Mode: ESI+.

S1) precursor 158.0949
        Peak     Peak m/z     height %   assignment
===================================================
           1       91.053            2
           2      115.053           12      C9H7+
           3      116.059            4
           4      117.057           10
           5      128.048            2
           6      130.064            9     C9H8N+
           7      131.071            3
           8      142.064           13    C10H8N+
           9      143.072          100
          10      144.074            8
          11      156.079            8
          12      158.094           14  precursor
Annotation: Composition C11H12N+; not identified further. Possibly formed in the source. (p = 1.00). Retention 160 s.

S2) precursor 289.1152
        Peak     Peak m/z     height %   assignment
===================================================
           1      156.080            9   C11H10N+
           2      168.079           18   C12H10N+
           3      170.095          100   C12H12N+
           4      171.098           10
           5      180.078           20   C13H10N+
           6      182.095           10   C13H12N+
           7      188.069            6 C11H10NO2+
           8      198.090            8  C13H12NO+
           9      210.088           13  C14H12NO+
          10      212.068            6 C13H10NO2+
          11      216.100           36 C13H14NO2+
          12      217.103            6
          13      226.083            9 C14H12NO2+
          14      272.090            8 C15H14NO4+
Annotation: C15H17N2O4+; most likely C15H16N2O4 as [M+H]+. No structure assigned. (p = 0.99). Retention 163 s.
Candidates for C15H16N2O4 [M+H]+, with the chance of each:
  O=C(O)CCC1NC(C(=O)O)Cc2c1[nH]c1ccccc21 49%
  O=C(O)CCC1(C(=O)O)NCCc2c1[nH]c1ccccc21 9%
  other 42%

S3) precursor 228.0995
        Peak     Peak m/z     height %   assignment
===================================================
           1      130.064           24     C9H8N+
           2      143.069           47
           3      144.082            8
           4      146.061            9    C9H8NO+
           5      154.065           19    C11H8N+
           6      156.078           13   C11H10N+
           7      157.086           16
           8      158.095          100   C11H12N+
           9      167.071           70
          10      168.078           81
          11      169.084           19
          12      181.086            6
          13      182.092           58
          14      183.099           11
Annotation: Composition C14H14NO2+; not identified further. (p = 0.99). Retention 164 s.

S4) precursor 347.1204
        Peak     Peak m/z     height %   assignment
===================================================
           1      193.074           32   C13H9N2+
           2      195.090           31  C13H11N2+
           3      206.082           20 C11H12NO3+
           4      211.084          100 C13H11N2O+
           5      221.067           26
           6      222.075           19 C11H12NO4+
           7      239.079           38 C14H11N2O2+
           8      265.094           30 C16H13N2O2+
           9      283.104           47 C16H15N2O3+
          10      293.088           40
          11      301.115           59 C16H17N2O4+
          12      311.099           67 C17H15N2O4+
          13      329.110           50 C17H17N2O5+
          14      347.120           21  precursor
Annotation: C17H19N2O6+; most likely C17H18N2O6 as [M+H]+. No structure assigned. (p = 0.99). Retention 166 s.
Candidates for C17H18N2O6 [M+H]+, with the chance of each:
  O=C(O)c1cc2c([nH]c3ccccc32)c(C(O)CC(O)C(O)CO)n1 (in silico) 14%
  other 86%

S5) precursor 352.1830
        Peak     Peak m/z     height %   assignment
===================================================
           1       86.097           50    C5H12N+
           2      120.080            9    C8H10N+
           3      123.044            9    C7H7O2+
           4      129.102           13  C6H13N2O+
           5      136.074          100   C8H10NO+
           6      143.118            9  C7H15N2O+
           7      153.126           16   C10H17O+
           8      165.053           43    C9H9O3+
           9      182.080           76  C9H12NO3+
          10      183.083            8
          11      193.095           27 C10H13N2O2+
          12      220.118           16  C9H18NO5+
          13      239.101           29 C11H15N2O4+
          14      242.079            9 C14H12NO3+
Annotation: C17H26N3O5+; most likely C17H25N3O5 as [M+H]+. No structure assigned. Class: Polypeptides. (p = 0.96). Retention 169 s.
Candidates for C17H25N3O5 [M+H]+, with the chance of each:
  Leu-Gly-Tyr, CC(C)CC(N)C(=O)NCC(=O)NC(Cc1ccc(O)cc1)C(=O)O 51%
  Ile-Gly-Tyr, CCC(C)C(N)C(=O)NCC(=O)NC(Cc1ccc(O)cc1)C(=O)O 7%
  Gly-Leu-Tyr, CC(C)CC(NC(=O)CN)C(=O)NC(Cc1ccc(O)cc1)C(=O)O 4%
  other 38%

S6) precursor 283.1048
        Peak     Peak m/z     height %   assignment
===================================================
           1       96.044            4
           2      117.071            4
           3      118.063           26     C8H8N+
           4      120.080            5    C8H10N+
           5      142.064            7    C10H8N+
           6      143.070            8
           7      144.079           35   C10H10N+
           8      146.059          100    C9H8NO+
           9      147.062           10
          10      154.050            3
          11      170.059           13   C11H8NO+
          12      188.068           37 C11H10NO2+
          13      189.073            4
          14      283.104            9  precursor
Annotation: Composition C16H15N2O3+; not identified further. (p = 0.94). Retention 169 s.
Candidates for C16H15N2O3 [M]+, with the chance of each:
  O=C(O)C(Cc1c[nH]c2ccccc12)[n+]1cccc(O)c1 (in silico) 23%
  other 77%

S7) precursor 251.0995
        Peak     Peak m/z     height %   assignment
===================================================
           1      132.043           16    C8H6NO+
           2      132.067           15
           3      136.074           13   C8H10NO+
           4      159.053           64   C9H7N2O+
           5      160.061           45  C6H10NO4+
           6      161.068           40   C9H9N2O+
           7      173.069          100  C10H9N2O+
           8      174.071           12
           9      185.070           34  C11H9N2O+
          10      187.085           66 C11H11N2O+
          11      197.068           14  C12H9N2O+
          12      215.079           62 C12H11N2O2+
          13      233.088           16
          14      238.069           15
Annotation: C12H15N2O4+; most likely C12H14N2O4 as [M+H]+. No structure assigned. (p = 0.98). Retention 177 s.
Candidates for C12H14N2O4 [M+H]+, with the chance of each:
  2-(furan-2-yl)-5-(2S,3S,4-trihydroxybutyl)pyrazine, OCC(O)C(O)Cc1cnc(-c2ccco2)cn1 18%
  2-(furan-2-yl)-6-(2S,3S,4-trihydroxybutyl)pyrazine, OCC(O)C(O)Cc1cncc(-c2ccco2)n1 12%
  OCC(O)C(O)C(O)c1cnc2ccccc2n1 5%
  other 65%

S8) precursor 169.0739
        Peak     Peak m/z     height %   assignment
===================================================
           1      115.053           22      C9H7+
           2      116.055            1
           3      128.060            3
           4      130.061            3
           5      140.048            2    C10H6N+
           6      141.054            2
           7      142.063            8    C10H8N+
           8      143.069            2
           9      152.062            1
          10      154.064            8
          11      155.070            7
          12      156.071            1
          13      167.070            2
          14      169.074          100
Annotation: C11H9N2+; most likely C11H8N2 as [M+H]+. No structure assigned. (p = 1.00). Retention 180 s.
Candidates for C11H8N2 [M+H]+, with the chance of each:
  Norharman, c1ccc2c(c1)[nH]c1cnccc12 17%
  Carboline, c1ccc2c(c1)[nH]c1ncccc12 7%
  1H-perimidine, C1=Nc2cccc3cccc(c23)N1 5%
  other 71%

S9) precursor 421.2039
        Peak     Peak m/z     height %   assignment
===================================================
           1       70.066           45     C4H8N+
           2      120.079           46    C8H10N+
           3      141.101          100  C7H13N2O+
           4      157.094           66
           5      166.084           53
           6      169.095           60 C8H13N2O2+
           7      185.090           66 C8H13N2O3+
           8      235.108           18
           9      253.115           68
          10      256.126           17 C11H18N3O4+
          11      264.120           25
          12      350.168           93 C17H24N3O5+
          13      351.172           20
          14      421.200           20
Annotation: C20H29N4O6+; most likely C20H28N4O6 as [M+H]+. No structure assigned. (p = 0.95). Retention 188 s.
Candidates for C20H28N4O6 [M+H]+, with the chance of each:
  CC(N)C(=O)N1CCCC1C(=O)NC(CO)C(=O)NC(Cc1ccccc1)C(=O)O (in silico) 22%
  other 78%

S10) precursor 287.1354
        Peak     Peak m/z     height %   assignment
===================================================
           1      182.081           24  C9H12NO3+
           2      193.074           13   C13H9N2+
           3      195.089            9  C13H11N2+
           4      206.081           15 C11H12NO3+
           5      207.089           17  C14H11N2+
           6      208.097           40 C11H14NO3+
           7      209.104           44  C14H13N2+
           8      219.089            7  C15H11N2+
           9      221.105            7  C15H13N2+
          10      223.120           10  C15H15N2+
          11      233.104           20  C16H13N2+
          12      251.115           32 C16H15N2O+
          13      269.125          100 C16H17N2O2+
          14      270.129           16
Annotation: C16H19N2O3+; most likely C16H18N2O3 as [M+H]+. No structure assigned. (p = 1.00). Retention 190 s.
Candidates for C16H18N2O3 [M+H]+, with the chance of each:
  5-(9H-pyrido[3,4-b]indol-1-yl)pentane-1,2,5-triol, OCC(O)CCC(O)c1nccc2c1[nH]c1ccccc12 (in silico) 7%
  CC(C(O)CO)C(O)c1nccc2c1[nH]c1ccccc12 (in silico) 5%
  OCC(O)C(O)CCc1nccc2c1[nH]c1ccccc12 (in silico) 3%
  other 85%

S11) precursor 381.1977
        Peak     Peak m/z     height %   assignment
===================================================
           1       86.096            5    C5H12N+
           2      103.053            5      C8H7+
           3      120.079           18    C8H10N+
           4      131.047          100     C9H7O+
           5      132.051            8
           6      136.073            5   C8H10NO+
           7      150.089           14   C9H12NO+
           8      180.100            4 C10H14NO2+
           9      202.120           15  C13H16NO+
          10      203.123            4
          11      231.147           17 C14H19N2O+
          12      297.155           34
          13      298.158            8
          14      327.168            5 C19H23N2O3+
Annotation: C19H29N2O6+; most likely C19H28N2O6 as [M+H]+. No structure assigned. (p = 0.92). Retention 196 s.
Candidates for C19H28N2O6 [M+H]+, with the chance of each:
  O=C(C=Cc1ccccc1)NCCCCNCC(=O)C(O)C(O)C(O)CO (in silico) 19%
  other 81%

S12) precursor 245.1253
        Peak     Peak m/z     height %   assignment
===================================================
           1      130.063           23     C9H8N+
           2      144.078           24
           3      156.078           17   C11H10N+
           4      157.086           34
           5      167.071           49
           6      168.079           59   C12H10N+
           7      169.081           14
           8      170.093           17
           9      172.110           53   C12H14N+
          10      182.094          100   C13H12N+
          11      183.098           14
          12      197.104           12
          13      210.087           13
          14      228.099           19 C14H14NO2+
Annotation: C14H17N2O2+; most likely C14H16N2O2 as [M+H]+. No structure assigned. (p = 0.94). Retention 200 s.
Candidates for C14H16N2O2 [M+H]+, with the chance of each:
  CC1(C)NC(C(=O)O)Cc2c1[nH]c1ccccc21 36%
  CCC1NC(C(=O)O)Cc2c1[nH]c1ccccc21 18%
  other 46%

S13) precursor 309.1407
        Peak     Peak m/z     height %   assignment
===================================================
           1       84.044            9    C4H6NO+
           2       84.082            3
           3      103.053            6      C8H7+
           4      120.079          100    C8H10N+
           5      121.064           12     C8H9O+
           6      121.082            8
           7      129.101            4
           8      130.050            3   C5H8NO3+
           9      131.047            3
          10      136.072            3
          11      163.073            4  C10H11O2+
          12      180.099           12
          13      186.089           10  C12H12NO+
          14      232.093            6 C13H14NO3+
Annotation: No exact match. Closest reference: Glutamylphenylalanine, NC(CCC(=O)NC(Cc1ccccc1)C(=O)O)C(=O)O ([M+H]+ 295.1288), shifted by +14.0157 (+CH2). So [M+H]+ of C15H20N2O5. The formula is firmer than the structure. Retention 201 s.

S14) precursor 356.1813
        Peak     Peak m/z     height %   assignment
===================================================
           1      120.080            4    C8H10N+
           2      132.079            5    C9H10N+
           3      226.094            9
           4      242.089            4
           5      257.114           12  C16H17O3+
           6      265.084            6
           7      279.098            8  C18H15O3+
           8      280.106           22
           9      283.096            4  C17H15O4+
          10      284.100            7
          11      285.108           18  C17H17O4+
          12      296.102           13
          13      311.124           17  C19H19O4+
          14      356.182          100  precursor
Annotation: Composition C21H26NO4+; not identified further. (p = 1.00). Retention 201 s.

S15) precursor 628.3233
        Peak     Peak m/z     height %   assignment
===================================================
           1       70.066            4
           2       86.095            5    C5H12N+
           3      155.079           14
           4      183.111            5 C9H15N2O2+
           5      200.136            6
           6      205.078            5
           7      211.106            5 C10H15N2O3+
           8      228.131           48
           9      229.135            6
          10      289.067            6
          11      302.130          100
          12      303.133           15
          13      327.198            7
          14      401.197            7
Annotation: C27H46N7O10+; most likely C27H45N7O10 as [M+H]+. No structure assigned. (p = 0.97). Retention 203 s.

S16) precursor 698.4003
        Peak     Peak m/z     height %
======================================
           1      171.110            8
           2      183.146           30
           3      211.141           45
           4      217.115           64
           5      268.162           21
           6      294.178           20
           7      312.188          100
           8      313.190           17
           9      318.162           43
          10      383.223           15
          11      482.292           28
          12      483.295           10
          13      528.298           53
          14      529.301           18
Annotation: C32H56N7O10+; most likely C32H55N7O10 as [M+H]+. No structure assigned. Class: Polypeptides. (p = 0.99). Retention 204 s.

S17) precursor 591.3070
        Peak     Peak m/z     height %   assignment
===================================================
           1       70.066            8     C4H8N+
           2       86.096            7    C5H12N+
           3      115.085           16  C5H11N2O+
           4      157.131           13
           5      198.121           28
           6      226.115           77
           7      227.119           10
           8      292.125           25
           9      293.110           28
          10      310.135           23
          11      390.162           20
          12      391.165            7
          13      407.188          100
          14      408.191           21
Annotation: C28H43N6O8+; most likely C28H42N6O8 as [M+H]+. No structure assigned. Class: Polypeptides. (p = 0.99). Retention 207 s.
Candidates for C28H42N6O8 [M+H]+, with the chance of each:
  CCC(C)C(NC(=O)C(C)N)C(=O)N1CCCC1C(=O)NC(CCC(N)=O)C(=O)NC(Cc1ccc(O)cc1)C(=O)O (in silico) 8%
  CC(C)CC(NC(=O)C(C)N)C(=O)N1CCCC1C(=O)NC(CCC(N)=O)C(=O)NC(Cc1ccc(O)cc1)C(=O)O (in silico) 6%
  other 86%

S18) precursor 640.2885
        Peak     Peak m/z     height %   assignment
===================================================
           1       86.096           17    C5H12N+
           2      185.162           52
           3      201.121           34
           4      213.156           40
           5      229.114           22
           6      266.146           30
           7      312.151          100
           8      313.154           18
           9      330.162           46
          10      411.219           13
          11      428.139           24
          12      429.229           19
          13      542.313           20 C25H44N5O8+
          14      640.287           20  precursor
Annotation: C25H47N5O12P+; most likely C25H46N5O12P as [M+H]+. No structure assigned. Class: Carboxylic acids and derivatives. (p = 0.96). Retention 212 s.

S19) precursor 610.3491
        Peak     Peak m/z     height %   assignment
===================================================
           1      183.146           41
           2      187.140           17
           3      211.141           36
           4      212.099           54
           5      215.135           15
           6      286.172          100
           7      287.176           14
           8      309.155           17
           9      325.183           36
          10      400.214           16
          11      422.233           17
          12      497.266           32 C22H37N6O7+
          13      592.380           22
          14      610.349           65  precursor
Annotation: C28H48N7O8+; most likely C28H47N7O8 as [M+H]+. No structure assigned. (p = 0.96). Retention 218 s.

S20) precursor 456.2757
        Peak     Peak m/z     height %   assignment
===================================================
           1       86.096           16    C5H12N+
           2      115.039           10    C5H7O3+
           3      116.069           16  C5H10NO2+
           4      127.038           11    C6H7O3+
           5      129.100            9
           6      145.047           21
           7      155.114           16
           8      156.079           12   C11H10N+
           9      183.109           16 C4H15N4O4+
          10      200.136          100 C9H18N3O2+
          11      201.126            9   C14H17O+
          12      228.131           29
          13      229.152           18 C11H21N2O3+
          14      341.212           11
Annotation: C21H38N5O6+; most likely C21H37N5O6 as [M+H]+. No structure assigned. (p = 0.93). Retention 233 s.
Candidates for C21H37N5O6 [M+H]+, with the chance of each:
  CC(C)CC(NC(=O)C(N)CC(N)=O)C(=O)NC(CC(C)C)C(=O)N1CCCC1C(=O)O (in silico) 5%
  CCC(C)C(NC(=O)C(N)CC(N)=O)C(=O)NC(CC(C)C)C(=O)N1CCCC1C(=O)O (in silico) 4%
  CCC(C)C(NC(=O)C(CC(C)C)NC(=O)C(N)CC(N)=O)C(=O)N1CCCC1C(=O)O (in silico) 3%
  other 88%

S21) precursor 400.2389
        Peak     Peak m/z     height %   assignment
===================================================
           1       95.060           23    C5H7N2+
           2      112.086           33   C5H10N3+
           3      113.087            2
           4      120.079            9    C8H10N+
           5      133.028            2
           6      207.109            4
           7      220.178            7  C13H22N3+
           8      238.187          100 C13H24N3O+
           9      239.190           15
          10      400.238            5  precursor
Annotation: C19H34N3O6+; most likely C19H33N3O6 as [M+H]+. No structure assigned. (p = 0.93). Retention 236 s.
Candidates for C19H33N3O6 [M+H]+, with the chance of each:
  CCCCCCCC(=O)NCCc1cncn1C1OC(CO)C(O)C(O)C1O (in silico) 18%
  other 82%

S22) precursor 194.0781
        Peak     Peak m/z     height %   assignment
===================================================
           1       80.049           31     C5H6N+
           2       87.044           26    C4H7O2+
           3      105.057            8
           4      108.043           70    C6H6NO+
           5      118.063           21     C8H8N+
           6      120.080           40    C8H10N+
           7      133.048            9
           8      135.042           10    C8H7O2+
           9      136.074          100   C8H10NO+
          10      137.078           10
          11      148.073           39
          12      164.067           10
          13      166.083           35
          14      167.086            7
Annotation: Composition C10H12NO3+; not identified further. (p = 0.99). Retention 236 s.

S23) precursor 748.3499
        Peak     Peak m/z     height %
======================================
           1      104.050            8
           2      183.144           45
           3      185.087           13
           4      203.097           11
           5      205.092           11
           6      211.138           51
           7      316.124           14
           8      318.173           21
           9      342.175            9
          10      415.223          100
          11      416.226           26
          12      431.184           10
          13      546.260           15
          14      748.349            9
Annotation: Unknown. Retention 264 s.

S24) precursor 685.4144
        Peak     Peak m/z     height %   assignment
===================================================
           1      183.145           76
           2      211.139          100 C6H19N4O4+
           3      212.142           14
           4      217.128           41 C8H17N4O3+
           5      231.165           33
           6      245.123           72 C9H17N4O4+
           7      246.126           14
           8      324.221           45 C12H30N5O5+
           9      342.174           31 C14H24N5O5+
          10      441.298           78
          11      442.301           21
          12      455.256           32
          13      568.338           17 C32H46N3O6+
          14      685.414           50
Annotation: C36H57N6O7+; most likely C36H56N6O7 as [M+H]+. No structure assigned. Class: Polypeptides. (p = 0.99). Retention 283 s.
Candidates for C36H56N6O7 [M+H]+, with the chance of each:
  CCC(C)C(NC(=O)C(NC(=O)C1CCCN1C(=O)C(Cc1ccccc1)NC(=O)C1CCCN1)C(C)CC)C(=O)NC(C(=O)O)C(C)C 13%
  CCC(C)C(NC(=O)C1CCCN1C(=O)C(Cc1ccccc1)NC(=O)C1CCCN1)C(=O)NC(CC(C)C)C(=O)NC(C(=O)O)C(C)C (in silico) 3%
  other 84%

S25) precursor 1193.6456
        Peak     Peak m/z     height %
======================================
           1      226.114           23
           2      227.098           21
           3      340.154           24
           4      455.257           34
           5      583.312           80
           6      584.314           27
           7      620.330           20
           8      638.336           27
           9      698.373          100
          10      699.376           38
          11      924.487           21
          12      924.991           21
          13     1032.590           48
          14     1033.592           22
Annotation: Unassigned. Retention 323 s.

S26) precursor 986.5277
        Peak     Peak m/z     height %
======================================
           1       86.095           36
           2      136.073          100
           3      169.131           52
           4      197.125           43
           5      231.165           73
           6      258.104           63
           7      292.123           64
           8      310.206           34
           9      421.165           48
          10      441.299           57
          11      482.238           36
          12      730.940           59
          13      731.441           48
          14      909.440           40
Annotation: Not annotated. Retention 326 s.

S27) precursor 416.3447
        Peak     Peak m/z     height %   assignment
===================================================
           1      114.087            3
           2      126.124            3
           3      131.082            2 C5H11N2O2+
           4      133.094            2
           5      161.127           19 C7H17N2O2+
           6      162.130            3
           7      255.204           13 C14H27N2O2+
           8      256.204            2
           9      273.216           20 C14H29N2O3+
          10      274.216            4
          11      387.192            2
          12      398.335           17 C22H44N3O3+
          13      399.341            6
          14      416.343          100  precursor
Annotation: C22H46N3O4+ fits the precursor and fragments; [M+H]+ of C22H45N3O4. Structure not assigned. Retention 333 s.

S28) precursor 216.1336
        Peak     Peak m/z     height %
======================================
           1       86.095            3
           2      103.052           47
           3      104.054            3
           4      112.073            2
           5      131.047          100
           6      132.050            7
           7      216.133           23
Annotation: No annotation. Retention 336 s.

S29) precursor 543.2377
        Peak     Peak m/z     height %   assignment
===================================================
           1      135.042            8    C8H7O2+
           2      201.050           32  C7H9N2O5+
           3      202.054            3
           4      272.122          100
           5      273.126           15
           6      274.130            3
Annotation: Composition C32H35N2O6+; not identified further. Class: Benzodioxoles. (p = 1.00). Retention 338 s.

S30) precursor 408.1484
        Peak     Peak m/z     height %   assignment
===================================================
           1      137.054            4
           2      206.081            4
           3      235.079            4
           4      263.032            3
           5      263.076          100
           6      264.078           15
           7      281.086           36
           8      282.088            6
           9      291.071            6
          10      309.080           30
          11      310.088            5 C21H12NO2+
          12      362.144            5
          13      390.137            3
          14      408.145            7
Annotation: C22H22N3O5+; most likely C22H21N3O5 as [M+H]+. No structure assigned. (p = 0.94). Retention 338 s.
Candidates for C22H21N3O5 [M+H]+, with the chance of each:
  CC(C)C(NC(=O)c1cc2c([nH]c3ccccc32)c(-c2ccc(CO)o2)n1)C(=O)O (in silico) 23%
  other 77%

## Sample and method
Source given for the study: food metagenome
Mass spectrometer: maXis
Study design: Untargeted metabolomics of a plate of diverse complex foods from the Global FoodOmics project, extracted with ethanol. The runs cover many different foods with no controlled comparison, plus solvent blanks and a standard mix.
Preparation in this study: Standard ethanol extraction of food; C18 reversed-phase UHPLC, Bruker maXis Impact, positive polarity LC-MS/MS.
Material: Peanut_butter
Method: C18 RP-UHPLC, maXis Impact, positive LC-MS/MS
Extract: ethanol
Title: GFOP - Food - Plate13 complex
